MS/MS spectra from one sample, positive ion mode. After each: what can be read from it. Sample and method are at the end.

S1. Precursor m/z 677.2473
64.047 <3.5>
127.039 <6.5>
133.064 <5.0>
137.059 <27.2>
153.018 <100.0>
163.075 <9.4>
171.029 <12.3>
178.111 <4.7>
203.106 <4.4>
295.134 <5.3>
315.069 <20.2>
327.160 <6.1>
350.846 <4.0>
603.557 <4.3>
Likely formula C33H40O15 ([M+H]+, ion C33H41O15+). Eluted at 4.5 min.
Possible structures for C33H40O15 [M+H]+ (probability): COc1cc(CC(CO)C(CO)Cc2ccc(OC3OC(COC(=O)c4cc(O)c(O)c(O)c4)C(O)C(O)C3O)c(OC)c2)ccc1O (in silico), p=11% | COc1cc(CC(CO)C(COC2OC(COC(=O)c3cc(O)c(O)c(O)c3)C(O)C(O)C2O)Cc2ccc(O)c(OC)c2)ccc1O (in silico), p=3% | something else, p=86%
Peak formulas, by exact mass: m/z 133.064 C9H9O+ | m/z 137.059 C8H9O2+ | m/z 153.018 C7H5O4+ | m/z 163.075 C10H11O2+ | m/z 171.029 C7H7O5+ | m/z 203.106 C13H15O2+ | m/z 327.160 C20H23O4+

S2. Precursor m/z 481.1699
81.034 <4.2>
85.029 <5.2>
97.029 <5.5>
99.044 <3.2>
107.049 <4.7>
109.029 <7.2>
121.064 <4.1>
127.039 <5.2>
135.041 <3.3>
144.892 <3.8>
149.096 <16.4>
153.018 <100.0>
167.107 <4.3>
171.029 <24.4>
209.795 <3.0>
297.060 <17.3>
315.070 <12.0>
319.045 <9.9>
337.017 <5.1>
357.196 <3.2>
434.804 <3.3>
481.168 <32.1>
The ion is C23H29O11+. Eluted at 4.6 min.
Peak formulas, by exact mass: m/z 81.034 C5H5O+ | m/z 85.029 C4H5O2+ | m/z 97.029 C5H5O2+ | m/z 107.049 C7H7O+ | m/z 109.029 C6H5O2+ | m/z 121.064 C8H9O+ | m/z 149.096 C10H13O+ | m/z 153.018 C7H5O4+ | m/z 167.107 C10H15O2+ | m/z 171.029 C7H7O5+ | m/z 297.060 C13H13O8+ | m/z 315.070 C13H15O9+ | m/z 319.045 C15H11O8+ | m/z 481.168 precursor

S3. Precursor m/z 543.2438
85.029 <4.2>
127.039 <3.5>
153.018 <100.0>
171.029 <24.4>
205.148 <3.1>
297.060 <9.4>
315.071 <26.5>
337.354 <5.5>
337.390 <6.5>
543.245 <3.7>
The ion is C26H39O12+. Eluted at 4.6 min.
Possible structures for C26H38O12 [M+H]+ (probability): CC(CCC1(O)C(C)CC(=O)CC1(C)C)OC1OC(COC(=O)c2cc(O)c(O)c(O)c2)C(O)C(O)C1O (in silico), p=7% | CC(O)C=CC1(O)C(C)CC(OC2OC(COC(=O)c3cc(O)c(O)c(O)c3)C(O)C(O)C2O)CC1(C)C (in silico), p=3% | something else, p=90%
Peak formulas, by exact mass: m/z 85.029 C4H5O2+ | m/z 153.018 C7H5O4+ | m/z 171.029 C7H7O5+ | m/z 297.060 C13H13O8+ | m/z 315.071 C13H15O9+ | m/z 543.245 precursor

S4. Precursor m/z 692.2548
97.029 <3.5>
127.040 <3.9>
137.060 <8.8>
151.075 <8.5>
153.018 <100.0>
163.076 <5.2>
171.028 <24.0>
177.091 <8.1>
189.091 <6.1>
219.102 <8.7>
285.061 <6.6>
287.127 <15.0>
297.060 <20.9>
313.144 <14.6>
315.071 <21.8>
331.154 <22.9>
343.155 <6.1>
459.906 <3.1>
Likely formula C33H38O15 ([M+NH4]+, ion C33H42NO15+). Likely class: 2-arylbenzofuran flavonoids. Eluted at 4.7 min.
Peak formulas, by exact mass: m/z 137.060 C8H9O2+ | m/z 151.075 C9H11O2+ | m/z 153.018 C7H5O4+ | m/z 163.076 C10H11O2+ | m/z 171.028 C7H7O5+ | m/z 177.091 C11H13O2+ | m/z 189.091 C12H13O2+ | m/z 219.102 C13H15O3+ | m/z 285.061 C12H13O8+ | m/z 287.127 C17H19O4+ | m/z 297.060 C13H13O8+ | m/z 313.144 C19H21O4+ | m/z 315.071 C13H15O9+ | m/z 331.154 C19H23O5+ | m/z 343.155 C20H23O5+

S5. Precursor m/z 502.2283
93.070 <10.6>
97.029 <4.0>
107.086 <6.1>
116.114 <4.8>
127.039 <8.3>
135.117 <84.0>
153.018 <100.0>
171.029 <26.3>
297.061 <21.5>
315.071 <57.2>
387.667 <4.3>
Likely formula C23H32O11 ([M+NH4]+, ion C23H36NO11+). Likely class: Benzene and substituted derivatives. Eluted at 4.9 min.
Possible structures for C23H32O11 [M+NH4]+ (probability): CC1(C)OC2(C)CCC1CC2OC1OC(COC(=O)c2cc(O)c(O)c(O)c2)C(O)C(O)C1O, p=24% | CC(C)(O)C1CC=C(COC2OC(COC(=O)c3cc(O)c(O)c(O)c3)C(O)C(O)C2O)CC1, p=5% | something else, p=71%
Peak formulas, by exact mass: m/z 93.070 C7H9+ | m/z 97.029 C5H5O2+ | m/z 107.086 C8H11+ | m/z 135.117 C10H15+ | m/z 153.018 C7H5O4+ | m/z 171.029 C7H7O5+ | m/z 297.061 C13H13O8+ | m/z 315.071 C13H15O9+

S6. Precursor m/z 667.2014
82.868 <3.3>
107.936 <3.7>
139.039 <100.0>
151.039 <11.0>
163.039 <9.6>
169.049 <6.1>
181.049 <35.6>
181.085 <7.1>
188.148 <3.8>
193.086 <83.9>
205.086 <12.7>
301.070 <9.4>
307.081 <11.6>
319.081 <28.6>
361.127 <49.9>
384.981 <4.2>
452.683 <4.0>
Likely formula C34H34O14 ([M+H]+, ion C34H35O14+). Likely class: Flavonoids. Eluted at 4.9 min.
Peak formulas, by exact mass: m/z 139.039 C7H7O3+ | m/z 151.039 C8H7O3+ | m/z 163.039 C9H7O3+ | m/z 169.049 C8H9O4+ | m/z 181.049 C9H9O4+ | m/z 181.085 C10H13O3+ | m/z 193.086 C11H13O3+ | m/z 205.086 C12H13O3+ | m/z 301.070 C16H13O6+ | m/z 307.081 C15H15O7+ | m/z 319.081 C16H15O7+ | m/z 361.127 C19H21O7+

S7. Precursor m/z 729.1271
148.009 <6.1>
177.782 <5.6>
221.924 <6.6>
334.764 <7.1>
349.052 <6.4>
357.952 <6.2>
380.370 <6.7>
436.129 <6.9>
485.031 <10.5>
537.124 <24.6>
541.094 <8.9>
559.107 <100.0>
Likely formula C31H30O19 ([M+Na]+, ion C31H30NaO19+). This ion alone may not settle the call. Eluted at 5.0 min.
Peak formulas, by exact mass: m/z 349.052 C14H14NaO9+ | m/z 537.124 C24H25O14+ | m/z 541.094 C24H22NaO13+

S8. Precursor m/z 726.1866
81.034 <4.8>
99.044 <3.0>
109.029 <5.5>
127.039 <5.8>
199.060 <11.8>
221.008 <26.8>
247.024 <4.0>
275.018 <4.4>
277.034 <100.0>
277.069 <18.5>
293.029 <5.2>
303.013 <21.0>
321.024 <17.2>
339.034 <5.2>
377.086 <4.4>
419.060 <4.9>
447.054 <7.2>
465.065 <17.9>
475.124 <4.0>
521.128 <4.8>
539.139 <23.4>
Likely formula C31H32O19 ([M+NH4]+, ion C31H36NO19+). Eluted at 5.0 min.
Peak formulas, by exact mass: m/z 81.034 C5H5O+ | m/z 109.029 C6H5O2+ | m/z 199.060 C9H11O5+ | m/z 275.018 C13H7O7+ | m/z 277.034 C13H9O7+ | m/z 293.029 C13H9O8+ | m/z 321.024 C14H9O9+ | m/z 339.034 C14H11O10+ | m/z 377.086 C18H17O9+ | m/z 419.060 C19H15O11+ | m/z 447.054 C20H15O12+ | m/z 465.065 C20H17O13+ | m/z 475.124 C23H23O11+ | m/z 521.128 C24H25O13+ | m/z 539.139 C24H27O14+

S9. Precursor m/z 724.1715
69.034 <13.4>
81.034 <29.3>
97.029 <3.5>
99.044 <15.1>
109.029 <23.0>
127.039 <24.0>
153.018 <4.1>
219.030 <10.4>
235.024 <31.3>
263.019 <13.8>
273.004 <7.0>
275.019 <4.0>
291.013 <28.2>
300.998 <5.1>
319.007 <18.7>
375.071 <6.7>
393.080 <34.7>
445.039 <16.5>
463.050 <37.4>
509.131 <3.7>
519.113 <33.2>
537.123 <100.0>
Likely formula C31H30O19 ([M+NH4]+, ion C31H34NO19+). Likely class: Tannins. Eluted at 5.0 min.
Peak formulas, by exact mass: m/z 69.034 C4H5O+ | m/z 81.034 C5H5O+ | m/z 99.044 C5H7O2+ | m/z 109.029 C6H5O2+ | m/z 153.018 C7H5O4+ | m/z 219.030 C11H7O5+ | m/z 235.024 C11H7O6+ | m/z 263.019 C12H7O7+ | m/z 291.013 C13H7O8+ | m/z 375.071 C18H15O9+ | m/z 393.080 C18H17O10+ | m/z 445.039 C20H13O12+ | m/z 463.050 C20H15O13+ | m/z 519.113 C24H23O13+ | m/z 537.123 C24H25O14+

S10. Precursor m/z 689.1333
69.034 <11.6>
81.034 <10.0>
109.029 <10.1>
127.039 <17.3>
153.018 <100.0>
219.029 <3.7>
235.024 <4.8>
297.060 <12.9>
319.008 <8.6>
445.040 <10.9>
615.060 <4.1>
Likely formula C31H28O18 ([M+H]+, ion C31H29O18+). Likely class: Tannins. Eluted at 5.2 min.
Peak formulas, by exact mass: m/z 69.034 C4H5O+ | m/z 81.034 C5H5O+ | m/z 109.029 C6H5O2+ | m/z 153.018 C7H5O4+ | m/z 235.024 C11H7O6+ | m/z 297.060 C13H13O8+ | m/z 445.040 C20H13O12+ | m/z 615.060 C27H19O17+ loss of C4H10O

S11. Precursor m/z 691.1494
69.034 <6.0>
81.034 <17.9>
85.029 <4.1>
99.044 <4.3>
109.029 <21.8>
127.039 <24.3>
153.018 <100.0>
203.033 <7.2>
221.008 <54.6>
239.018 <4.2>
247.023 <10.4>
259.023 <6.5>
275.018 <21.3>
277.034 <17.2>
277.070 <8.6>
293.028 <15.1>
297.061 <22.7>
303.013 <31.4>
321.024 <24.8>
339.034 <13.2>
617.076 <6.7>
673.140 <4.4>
Tentative composition C31H31O18+. Eluted at 5.2 min.
Peak formulas, by exact mass: m/z 69.034 C4H5O+ | m/z 81.034 C5H5O+ | m/z 85.029 C4H5O2+ | m/z 99.044 C5H7O2+ | m/z 109.029 C6H5O2+ | m/z 153.018 C7H5O4+ | m/z 203.033 C11H7O4+ | m/z 239.018 C10H7O7+ | m/z 247.023 C12H7O6+ | m/z 259.023 C13H7O6+ | m/z 275.018 C13H7O7+ | m/z 277.034 C13H9O7+ | m/z 277.070 C14H13O6+ | m/z 293.028 C13H9O8+ | m/z 297.061 C13H13O8+ | m/z 321.024 C14H9O9+ | m/z 339.034 C14H11O10+ | m/z 617.076 C27H21O17+ loss of C4H10O | m/z 673.140 C31H29O17+ loss of H2O

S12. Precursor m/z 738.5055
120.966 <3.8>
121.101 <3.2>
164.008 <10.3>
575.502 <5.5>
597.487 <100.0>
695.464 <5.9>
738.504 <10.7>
The ion is C41H73NO8P+. Eluted at 8.2 min.
Peak formulas, by exact mass: m/z 575.502 C37H67O4+ | m/z 597.487 C39H65O4+ | m/z 695.464 C39H68O8P+ loss of C2H5N | m/z 738.504 precursor

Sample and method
Source: Boswellia sacra
MS platform: Orbitrap Fusion
Sample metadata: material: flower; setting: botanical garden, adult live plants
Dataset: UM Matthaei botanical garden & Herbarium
Tags: Plant peptides
Repository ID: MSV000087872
